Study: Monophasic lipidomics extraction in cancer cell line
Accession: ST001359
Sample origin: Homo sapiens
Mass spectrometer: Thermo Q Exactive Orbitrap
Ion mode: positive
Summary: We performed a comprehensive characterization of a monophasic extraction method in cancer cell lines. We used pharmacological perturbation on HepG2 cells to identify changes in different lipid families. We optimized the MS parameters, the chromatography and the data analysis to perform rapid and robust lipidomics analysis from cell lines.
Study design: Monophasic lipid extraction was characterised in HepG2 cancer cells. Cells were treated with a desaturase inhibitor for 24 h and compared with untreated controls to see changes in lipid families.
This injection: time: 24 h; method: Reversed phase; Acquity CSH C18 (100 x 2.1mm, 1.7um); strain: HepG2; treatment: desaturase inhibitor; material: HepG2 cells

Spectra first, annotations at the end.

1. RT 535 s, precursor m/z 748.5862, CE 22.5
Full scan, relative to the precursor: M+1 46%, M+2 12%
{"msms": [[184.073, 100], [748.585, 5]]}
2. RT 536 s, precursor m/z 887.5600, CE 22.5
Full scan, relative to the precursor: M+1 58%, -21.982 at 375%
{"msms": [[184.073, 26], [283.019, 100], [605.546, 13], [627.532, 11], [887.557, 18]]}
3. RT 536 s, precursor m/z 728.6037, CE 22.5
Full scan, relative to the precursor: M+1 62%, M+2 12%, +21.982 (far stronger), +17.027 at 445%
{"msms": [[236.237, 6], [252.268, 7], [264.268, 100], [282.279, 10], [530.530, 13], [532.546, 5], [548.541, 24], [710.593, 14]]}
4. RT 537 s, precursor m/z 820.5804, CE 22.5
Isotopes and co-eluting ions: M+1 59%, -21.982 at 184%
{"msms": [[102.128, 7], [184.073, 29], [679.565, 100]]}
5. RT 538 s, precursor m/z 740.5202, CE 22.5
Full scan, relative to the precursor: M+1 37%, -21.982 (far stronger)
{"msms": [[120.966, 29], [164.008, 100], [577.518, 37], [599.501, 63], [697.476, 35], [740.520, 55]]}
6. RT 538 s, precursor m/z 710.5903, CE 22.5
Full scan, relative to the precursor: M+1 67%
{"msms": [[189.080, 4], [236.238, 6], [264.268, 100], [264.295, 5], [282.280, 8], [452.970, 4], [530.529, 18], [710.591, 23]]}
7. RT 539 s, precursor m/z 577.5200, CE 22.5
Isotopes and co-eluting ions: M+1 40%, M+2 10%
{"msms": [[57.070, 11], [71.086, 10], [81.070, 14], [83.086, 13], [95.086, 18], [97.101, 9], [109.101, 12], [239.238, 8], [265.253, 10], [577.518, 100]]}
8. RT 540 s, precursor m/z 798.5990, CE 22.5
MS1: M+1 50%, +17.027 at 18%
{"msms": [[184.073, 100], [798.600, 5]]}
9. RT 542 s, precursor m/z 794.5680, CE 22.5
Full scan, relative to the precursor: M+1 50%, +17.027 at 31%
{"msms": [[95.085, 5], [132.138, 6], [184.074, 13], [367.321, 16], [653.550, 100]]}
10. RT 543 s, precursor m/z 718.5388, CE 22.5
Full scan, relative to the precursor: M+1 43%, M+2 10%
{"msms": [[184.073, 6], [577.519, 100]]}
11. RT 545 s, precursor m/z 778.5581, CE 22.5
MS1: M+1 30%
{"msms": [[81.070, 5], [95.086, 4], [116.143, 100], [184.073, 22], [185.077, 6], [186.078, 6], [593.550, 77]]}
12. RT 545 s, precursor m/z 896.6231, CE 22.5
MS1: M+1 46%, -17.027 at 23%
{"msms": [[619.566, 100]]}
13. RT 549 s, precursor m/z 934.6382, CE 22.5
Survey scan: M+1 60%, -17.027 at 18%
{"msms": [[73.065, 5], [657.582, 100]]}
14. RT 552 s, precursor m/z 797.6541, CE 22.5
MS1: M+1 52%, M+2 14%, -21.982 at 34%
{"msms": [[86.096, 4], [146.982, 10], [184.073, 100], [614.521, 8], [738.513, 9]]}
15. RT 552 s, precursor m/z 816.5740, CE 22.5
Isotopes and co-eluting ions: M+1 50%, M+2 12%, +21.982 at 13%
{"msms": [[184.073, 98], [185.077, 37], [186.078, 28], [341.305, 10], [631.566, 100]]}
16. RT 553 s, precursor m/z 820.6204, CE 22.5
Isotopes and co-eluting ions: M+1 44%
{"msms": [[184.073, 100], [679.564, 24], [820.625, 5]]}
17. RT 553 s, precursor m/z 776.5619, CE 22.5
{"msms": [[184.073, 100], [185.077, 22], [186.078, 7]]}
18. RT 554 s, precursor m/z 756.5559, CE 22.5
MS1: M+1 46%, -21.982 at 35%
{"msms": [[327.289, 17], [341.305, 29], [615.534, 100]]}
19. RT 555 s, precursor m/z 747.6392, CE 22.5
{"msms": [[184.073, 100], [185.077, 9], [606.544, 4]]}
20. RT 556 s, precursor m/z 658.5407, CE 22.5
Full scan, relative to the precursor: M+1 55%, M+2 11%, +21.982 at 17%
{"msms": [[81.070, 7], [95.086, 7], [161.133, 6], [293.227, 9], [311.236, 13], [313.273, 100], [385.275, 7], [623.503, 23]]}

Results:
1 (748.5862): Likely formula C41H82NO8P ([M+H]+, ion C41H83NO8P+). Class: Glycerophospholipids.
Annotated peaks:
  184.073 C5H15NO4P+
  748.585 C41H83NO8P+ (precursor)
2 (887.5600): Likely formula C45H85O13P ([M+Na]+, ion C45H85NaO13P+). Class: Glycerophospholipids.
Annotated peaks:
  184.073 C9H12O4+•
  283.019 C6H13NaO9P+
  605.546 C37H74NaO4+
  887.557 C45H85NaO13P+ (precursor)
3 (728.6037): HexCer 18:1;O2/18:0, C42H81NO8, [M+H]+; hexosylceramide by its class-specific fragments.
Annotated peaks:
  236.237 C16H30N+
  252.268 C17H34N+
  264.268 C18H34N+
  282.279 C18H36NO+
  530.530 C36H68NO+ loss of C6H14O7
  532.546 C36H70NO+ loss of C6H12O7
  548.541 C36H70NO2+ loss of C6H12O6
  710.593 C42H80NO7+ loss of H2O
4 (820.5804): The ion is C47H83NO8P+. Class: Glycerophospholipids.
Annotated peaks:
  102.128 C6H16N+
  184.073 C5H15NO4P+
  679.565 C45H75O4+ loss of C2H8NO4P
5 (740.5202): Likely formula C39H76NO8P ([M+Na]+, ion C39H76NNaO8P+). Class: Glycerophospholipids.
Annotated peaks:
  164.008 C2H8NNaO4P+
  599.501 C37H68NaO4+ loss of C2H8NO4P
  697.476 C37H71NaO8P+ loss of C2H5N
  740.520 C39H76NNaO8P+ (precursor)
6 (710.5903): Likely formula C42H81NO8 ([M+H-H2O]+, ion C42H80NO7+). Class: Sphingolipids.
Annotated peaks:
  236.238 C16H30N+
  264.268 C18H34N+
  282.280 C18H36NO+
  530.529 C36H68NO+ loss of C6H12O6
  710.591 C42H80NO7+ (precursor)
7 (577.5200): The ion is C37H69O4+. Class: Glycerolipids. Possibly an in-source product of 5.
Annotated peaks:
  57.070 C4H9+
  71.086 C5H11+
  81.070 C6H9+
  83.086 C6H11+
  95.086 C7H11+
  97.101 C7H13+
  109.101 C8H13+
  239.238 C16H31O+
  265.253 C18H33O+
  577.518 C37H69O4+ (precursor)
8 (798.5990): Best ion formula, uncertain: C45H85NO8P+.
Annotated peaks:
  184.073 C5H15NO4P+
  798.600 C45H85NO8P+ (precursor)
9 (794.5680): The ion is C45H81NO8P+. Class: Glycerophospholipids.
Annotated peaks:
  95.085 C7H11+
  132.138 C7H18NO+
  184.074 C5H15NO4P+
  367.321 C23H43O3+
  653.550 C43H73O4+ loss of C2H8NO4P
10 (718.5388): The ion is C39H77NO8P+.
Annotated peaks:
  184.073 C5H15NO4P+
  577.519 C37H69O4+ loss of C2H8NO4P
11 (778.5581): phosphatidylserine; PS 35:0; C41H80NO10P; [M+H]+.
Annotated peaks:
  81.070 C6H9+
  95.086 C7H11+
  116.143 C7H18N+
  593.550 C38H73O4+ loss of C3H8NO6P
12 (896.6231): Fragments are those of a phosphatidylinositol. Mass fits PI 37:1, C46H87O13P, as [M+NH4]+.
Annotated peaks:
  619.566 C40H75O4+
13 (934.6382): [M+NH4]+ of PI 40:3, C49H89O13P (rule-based lipid annotation). Only the total of carbons and double bonds is known.
Annotated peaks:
  73.065 C4H9O+
  657.582 C43H77O4+
14 (797.6541): Lipid SM 41:3;O2 (C46H89N2O6P, [M+H]+); chains and positions are not fixed.
Annotated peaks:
  86.096 C5H12N+
  184.073 C5H15NO4P+
15 (816.5740): Fragments are those of a phosphatidylserine. Mass fits PS 38:2, C44H82NO10P, as [M+H]+. Only the total of carbons and double bonds is known.
Annotated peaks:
  341.305 C21H41O3+
  631.566 C41H75O4+ loss of C3H8NO6P
16 (820.6204): Level 3: PC O-40:6 | C48H86NO7P | [M+H]+. Only the total of carbons and double bonds is known.
Annotated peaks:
  184.073 C5H15NO4P+
  820.625 C48H87NO7P+ (precursor)
17 (776.5619): The ion is C45H79NO7P+. Class: Glycerophospholipids.
Annotated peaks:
  184.073 C5H15NO4P+
18 (756.5559): PE 37:3, C42H78NO8P, [M+H]+; phosphatidylethanolamine by its class-specific fragments.
Annotated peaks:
  327.289 C20H39O3+
  341.305 C21H41O3+
  615.534 C40H71O4+ loss of C2H8NO4P
19 (747.6392): Likely formula C42H87N2O6P ([M+H]+, ion C42H88N2O6P+). Class: Sphingolipids.
Annotated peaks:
  184.073 C5H15NO4P+
20 (658.5407): Lipid: DG 16:0_22:6 (C41H68O5, [M+NH4]+).
Annotated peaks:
  81.070 C6H9+
  95.086 C7H11+
  161.133 C12H17+
  293.227 C22H29+
  311.236 C22H31O+
  313.273 C19H37O3+
  385.275 C25H37O3+
  623.503 C41H67O4+ loss of H2O + NH3
